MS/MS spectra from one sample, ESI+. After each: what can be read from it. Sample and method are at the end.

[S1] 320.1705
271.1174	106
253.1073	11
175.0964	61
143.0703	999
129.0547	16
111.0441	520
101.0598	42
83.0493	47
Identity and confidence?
Fragment formulas: 271.1174 C13H19O6+, 175.0964 C8H15O4+, 143.0703 C7H11O3+, 111.0441 C6H7O2+. Composition C14H26NO7+; not identified further. (p = 1.00). RT 589 s.

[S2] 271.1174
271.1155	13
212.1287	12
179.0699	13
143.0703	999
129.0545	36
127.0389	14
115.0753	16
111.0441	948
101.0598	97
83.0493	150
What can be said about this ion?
Fragments: 143.0703 C7H11O3+, 111.0441 C6H7O2+, 101.0598 C5H9O2+, 83.0493 C5H7O+. Ion formula probably C13H19O6+. (p = 0.68). RT 588 s.

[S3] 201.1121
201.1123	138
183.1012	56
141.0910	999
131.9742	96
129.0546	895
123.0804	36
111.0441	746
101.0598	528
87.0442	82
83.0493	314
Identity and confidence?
Fragments: 141.0910 C8H13O2+, 129.0546 C6H9O3+, 111.0441 C6H7O2+, 101.0598 C5H9O2+. Composition C10H17O4+; not identified further. (p = 0.99). RT 588 s.

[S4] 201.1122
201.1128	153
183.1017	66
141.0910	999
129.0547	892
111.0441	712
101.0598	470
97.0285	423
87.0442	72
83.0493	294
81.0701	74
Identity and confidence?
Fragment formulas: 141.0910 C8H13O2+, 129.0547 C6H9O3+, 111.0441 C6H7O2+. Composition C10H17O4+; not identified further. (p = 0.99). RT 566 s.

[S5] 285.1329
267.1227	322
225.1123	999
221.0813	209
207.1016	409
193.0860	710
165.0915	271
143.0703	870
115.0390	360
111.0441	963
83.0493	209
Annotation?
Main product ions: 225.1123 C12H17O4+, 193.0860 C11H13O3+, 143.0703 C7H11O3+, 111.0441 C6H7O2+. Composition C14H21O6+; not identified further. (p = 0.99). RT 602 s.

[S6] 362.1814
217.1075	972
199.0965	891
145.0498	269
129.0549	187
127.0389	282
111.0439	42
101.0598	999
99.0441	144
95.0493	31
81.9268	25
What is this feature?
Peaks explained: 217.1075 C10H17O5+, 101.0598 C5H9O2+. C16H28NO8+; most likely C16H24O8 as [M+NH4]+. No structure assigned. (p = 0.98). RT 560 s.

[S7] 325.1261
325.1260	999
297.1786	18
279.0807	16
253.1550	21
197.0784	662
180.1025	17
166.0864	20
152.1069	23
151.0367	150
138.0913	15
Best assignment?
C14H22NaO7+; most likely C14H22O7 as [M+Na]+. No structure assigned. (p = 0.99). RT 573 s.
Chance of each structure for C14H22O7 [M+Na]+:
  Hydrolyzed cordybislactone, CC(CCC(O)C=CC(=O)O)OC(=O)C=CC(O)C(C)O: 6%
  CC(O)CCC(O)C=CC(=O)OC(C)C(O)C=CC(=O)O (in silico): 3%
  CC1CC(O)C(O)CCC(=O)OC(C)C(O)C=CC(=O)O1 (in silico): 3%
  not listed: 88%

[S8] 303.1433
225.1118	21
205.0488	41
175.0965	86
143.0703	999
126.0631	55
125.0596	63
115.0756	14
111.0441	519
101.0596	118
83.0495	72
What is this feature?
Peaks explained: 143.0703 C7H11O3+, 111.0441 C6H7O2+. Composition C14H23O7+; not identified further. (p = 0.99). RT 589 s.
Chance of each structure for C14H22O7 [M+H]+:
  6-O-(6-methoxy-6-oxohexanoyl) 1-O-methyl hexanedioate, COC(=O)CCCCC(=O)OC(=O)CCCCC(=O)OC: 11%
  not listed: 89%

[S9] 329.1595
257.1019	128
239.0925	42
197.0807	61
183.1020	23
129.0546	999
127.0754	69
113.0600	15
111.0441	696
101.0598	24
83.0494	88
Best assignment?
Fragments: 129.0546 C6H9O3+, 111.0441 C6H7O2+. Ion formula probably C16H25O7+. (p = 0.50). RT 598 s.

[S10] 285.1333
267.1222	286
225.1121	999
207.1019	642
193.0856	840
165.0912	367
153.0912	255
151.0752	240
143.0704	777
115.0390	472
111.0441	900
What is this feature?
Fragment formulas: 225.1121 C12H17O4+, 193.0856 C11H13O3+, 111.0441 C6H7O2+. Composition C14H21O6+; not identified further. (p = 0.99). RT 588 s.

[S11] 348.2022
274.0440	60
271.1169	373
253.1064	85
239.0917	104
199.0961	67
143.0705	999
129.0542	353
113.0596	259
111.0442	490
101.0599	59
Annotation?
Fragments: 271.1169 C13H19O6+, 253.1064 C13H17O5+, 143.0705 C7H11O3+, 129.0542 C6H9O3+, 113.0596 C6H9O2+, 111.0442 C6H7O2+. C16H30NO7+; most likely C16H26O7 as [M+NH4]+. No structure assigned. (p = 0.98). RT 561 s.

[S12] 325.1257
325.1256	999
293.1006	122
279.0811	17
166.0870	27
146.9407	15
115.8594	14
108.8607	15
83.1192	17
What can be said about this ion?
Composition C14H22NaO7+; not identified further. This ion alone may not settle the call. (p = 0.92). RT 597 s.

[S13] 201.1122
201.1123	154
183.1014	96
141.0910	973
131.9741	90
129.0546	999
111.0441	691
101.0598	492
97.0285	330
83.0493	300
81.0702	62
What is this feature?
Main product ions: 141.0910 C8H13O2+, 129.0546 C6H9O3+, 111.0441 C6H7O2+, 101.0598 C5H9O2+. Composition C10H17O4+; not identified further. (p = 0.99). RT 571 s.

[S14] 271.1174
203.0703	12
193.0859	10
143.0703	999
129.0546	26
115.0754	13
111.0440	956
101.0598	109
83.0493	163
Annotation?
Peaks explained: 143.0703 C7H11O3+, 111.0440 C6H7O2+. Ion formula probably C13H19O6+. (p = 0.68). RT 601 s.

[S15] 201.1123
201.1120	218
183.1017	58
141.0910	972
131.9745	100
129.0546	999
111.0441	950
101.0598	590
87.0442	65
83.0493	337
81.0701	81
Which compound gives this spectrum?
Composition C10H17O4+; not identified further. (p = 0.99). RT 560 s.

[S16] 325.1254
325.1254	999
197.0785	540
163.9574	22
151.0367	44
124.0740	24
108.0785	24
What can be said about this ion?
Assigned ions: 197.0785 C8H14NaO4+, 151.0367 C6H8NaO3+. Composition C14H22NaO7+; not identified further. (p = 0.92). RT 567 s.
Chance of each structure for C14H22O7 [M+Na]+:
  Hydrolyzed cordybislactone, CC(CCC(O)C=CC(=O)O)OC(=O)C=CC(O)C(C)O: 13%
  not listed: 87%

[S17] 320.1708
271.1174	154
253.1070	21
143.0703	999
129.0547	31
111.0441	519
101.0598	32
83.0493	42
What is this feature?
Assigned ions: 271.1174 C13H19O6+, 143.0703 C7H11O3+, 111.0441 C6H7O2+, 83.0493 C5H7O+. Composition C14H26NO7+; not identified further. (p = 1.00). RT 578 s.

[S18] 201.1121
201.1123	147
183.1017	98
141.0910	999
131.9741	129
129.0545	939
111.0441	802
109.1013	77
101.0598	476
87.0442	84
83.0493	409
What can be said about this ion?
Main product ions: 141.0910 C8H13O2+, 129.0545 C6H9O3+. Composition C10H17O4+; not identified further. (p = 0.99). RT 599 s.

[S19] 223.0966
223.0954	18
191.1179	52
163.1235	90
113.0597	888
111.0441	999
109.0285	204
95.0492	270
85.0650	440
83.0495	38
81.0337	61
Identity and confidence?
Main product ions: 113.0597 C6H9O2+, 111.0441 C6H7O2+, 109.0285 C6H5O2+, 95.0492 C6H7O+, 85.0650 C5H9O+, 81.0337 C5H5O+. Composition C12H15O4+; not identified further. (p = 1.00). RT 559 s.

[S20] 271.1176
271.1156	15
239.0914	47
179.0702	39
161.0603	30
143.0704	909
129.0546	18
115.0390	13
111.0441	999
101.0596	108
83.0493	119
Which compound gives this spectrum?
Assigned ions: 143.0704 C7H11O3+, 111.0441 C6H7O2+, 101.0596 C5H9O2+, 83.0493 C5H7O+. Ion formula probably C13H19O6+. (p = 0.68). RT 568 s.

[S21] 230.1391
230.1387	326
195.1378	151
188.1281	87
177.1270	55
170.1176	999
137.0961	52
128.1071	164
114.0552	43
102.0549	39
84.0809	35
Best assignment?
Composition C11H20NO4+; not identified further. (p = 0.99). RT 581 s.

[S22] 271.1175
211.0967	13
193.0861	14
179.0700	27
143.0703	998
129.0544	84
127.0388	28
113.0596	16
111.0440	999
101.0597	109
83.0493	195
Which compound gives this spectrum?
Fragment formulas: 143.0703 C7H11O3+, 111.0440 C6H7O2+. Ion formula probably C13H19O6+. (p = 0.68). RT 583 s.

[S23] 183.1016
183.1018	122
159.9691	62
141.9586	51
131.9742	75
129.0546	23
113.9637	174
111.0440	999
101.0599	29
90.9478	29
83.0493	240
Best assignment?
Fragment formulas: 111.0440 C6H7O2+, 83.0493 C5H7O+. Composition C10H15O3+; not identified further. (p = 1.00). RT 590 s.

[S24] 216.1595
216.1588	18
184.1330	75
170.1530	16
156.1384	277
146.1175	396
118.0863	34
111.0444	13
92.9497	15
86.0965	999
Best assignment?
Fragments: 156.1384 C9H18NO+, 146.1175 C7H16NO2+, 86.0965 C5H12N+. C11H22NO3+; most likely C11H21NO3 as [M+H]+. No structure assigned. Likely class: Carboxylic acids and derivatives. (p = 0.99). RT 584 s.

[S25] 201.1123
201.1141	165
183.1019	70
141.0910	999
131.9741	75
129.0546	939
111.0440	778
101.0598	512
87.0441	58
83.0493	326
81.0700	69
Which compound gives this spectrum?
Fragment formulas: 141.0910 C8H13O2+, 129.0546 C6H9O3+. Composition C10H17O4+; not identified further. (p = 0.99). RT 576 s.

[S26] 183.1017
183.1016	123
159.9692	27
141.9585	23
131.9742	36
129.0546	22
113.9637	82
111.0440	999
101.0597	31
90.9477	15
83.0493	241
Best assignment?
Fragments: 111.0440 C6H7O2+, 83.0493 C5H7O+. Composition C10H15O3+; not identified further. (p = 0.99). RT 595 s.

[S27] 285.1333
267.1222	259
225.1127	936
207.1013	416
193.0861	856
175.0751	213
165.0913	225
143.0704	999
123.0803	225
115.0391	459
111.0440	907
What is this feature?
Fragments: 225.1127 C12H17O4+, 143.0704 C7H11O3+. Composition C14H21O6+; not identified further. (p = 0.99). RT 583 s.

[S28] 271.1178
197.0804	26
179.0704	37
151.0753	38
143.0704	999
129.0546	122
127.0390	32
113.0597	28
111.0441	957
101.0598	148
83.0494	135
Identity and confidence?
Main product ions: 143.0704 C7H11O3+, 111.0441 C6H7O2+, 101.0598 C5H9O2+. Ion formula probably C13H19O6+. (p = 0.68). RT 578 s.

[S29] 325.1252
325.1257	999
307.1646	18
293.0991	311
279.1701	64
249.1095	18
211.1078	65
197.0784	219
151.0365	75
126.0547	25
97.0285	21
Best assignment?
C14H22NaO7+; most likely C14H22O7 as [M+Na]+. No structure assigned. (p = 0.95). RT 581 s.

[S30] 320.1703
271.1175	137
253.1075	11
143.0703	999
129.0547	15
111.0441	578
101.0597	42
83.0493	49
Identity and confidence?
Assigned ions: 271.1175 C13H19O6+, 143.0703 C7H11O3+, 111.0441 C6H7O2+, 83.0493 C5H7O+. Composition C14H26NO7+; not identified further. (p = 1.00). RT 601 s.

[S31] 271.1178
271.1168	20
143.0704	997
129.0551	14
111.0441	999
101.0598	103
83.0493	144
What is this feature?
Fragments: 143.0704 C7H11O3+, 111.0441 C6H7O2+, 83.0493 C5H7O+. Ion formula probably C13H19O6+. (p = 0.68). RT 573 s.

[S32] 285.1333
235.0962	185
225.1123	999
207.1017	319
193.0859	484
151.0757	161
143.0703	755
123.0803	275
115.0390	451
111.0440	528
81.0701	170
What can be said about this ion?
Main product ions: 225.1123 C12H17O4+, 143.0703 C7H11O3+. Composition C14H21O6+; not identified further. (p = 0.99). RT 597 s.

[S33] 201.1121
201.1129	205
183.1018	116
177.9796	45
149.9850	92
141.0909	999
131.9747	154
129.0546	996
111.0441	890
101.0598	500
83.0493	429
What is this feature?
Peaks explained: 183.1018 C10H15O3+, 141.0909 C8H13O2+, 129.0546 C6H9O3+, 111.0441 C6H7O2+, 101.0598 C5H9O2+, 83.0493 C5H7O+. Composition C10H17O4+; not identified further. (p = 0.99). RT 605 s.

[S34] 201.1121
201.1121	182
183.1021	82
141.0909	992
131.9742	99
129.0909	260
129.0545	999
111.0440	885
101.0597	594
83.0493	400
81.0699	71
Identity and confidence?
Peaks explained: 141.0909 C8H13O2+, 129.0545 C6H9O3+, 111.0440 C6H7O2+. Composition C10H17O4+; not identified further. (p = 0.99). RT 593 s.

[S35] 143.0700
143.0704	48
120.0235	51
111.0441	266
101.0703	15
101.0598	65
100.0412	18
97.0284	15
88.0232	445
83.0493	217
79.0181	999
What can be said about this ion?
Composition C7H11O3+; not identified further. (p = 0.98). RT 603 s.
Chance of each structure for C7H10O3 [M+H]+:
  Glycidyl methacrylate, C=C(C)C(=O)OCC1CO1: 19%
  Diallyl carbonate, C=CCOC(=O)OCC=C: 4%
  not listed: 77%

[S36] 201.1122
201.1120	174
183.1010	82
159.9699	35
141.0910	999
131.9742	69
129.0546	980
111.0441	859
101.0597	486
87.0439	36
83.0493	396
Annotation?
Fragment formulas: 141.0910 C8H13O2+, 129.0546 C6H9O3+, 111.0441 C6H7O2+. Composition C10H17O4+; not identified further. (p = 0.99). RT 582 s.

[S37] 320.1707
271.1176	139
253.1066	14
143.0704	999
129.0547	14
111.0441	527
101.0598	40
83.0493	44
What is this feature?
Main product ions: 143.0704 C7H11O3+, 111.0441 C6H7O2+. Composition C14H26NO7+; not identified further. (p = 1.00). RT 573 s.

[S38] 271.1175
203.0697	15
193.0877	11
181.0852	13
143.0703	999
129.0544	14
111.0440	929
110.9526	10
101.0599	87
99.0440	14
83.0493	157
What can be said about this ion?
Fragments: 143.0703 C7H11O3+, 111.0440 C6H7O2+, 101.0599 C5H9O2+, 83.0493 C5H7O+. Ion formula probably C13H19O6+. (p = 0.68). RT 596 s.

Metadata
Species: Serratia plymuthica
Instrument: Q-Exactive
Study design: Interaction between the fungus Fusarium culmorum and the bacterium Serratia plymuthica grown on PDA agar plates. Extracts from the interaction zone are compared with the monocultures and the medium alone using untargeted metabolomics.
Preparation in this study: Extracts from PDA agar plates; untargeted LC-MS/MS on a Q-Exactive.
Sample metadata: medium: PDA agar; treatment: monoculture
Data set: Fusarium - Serratia Interaction
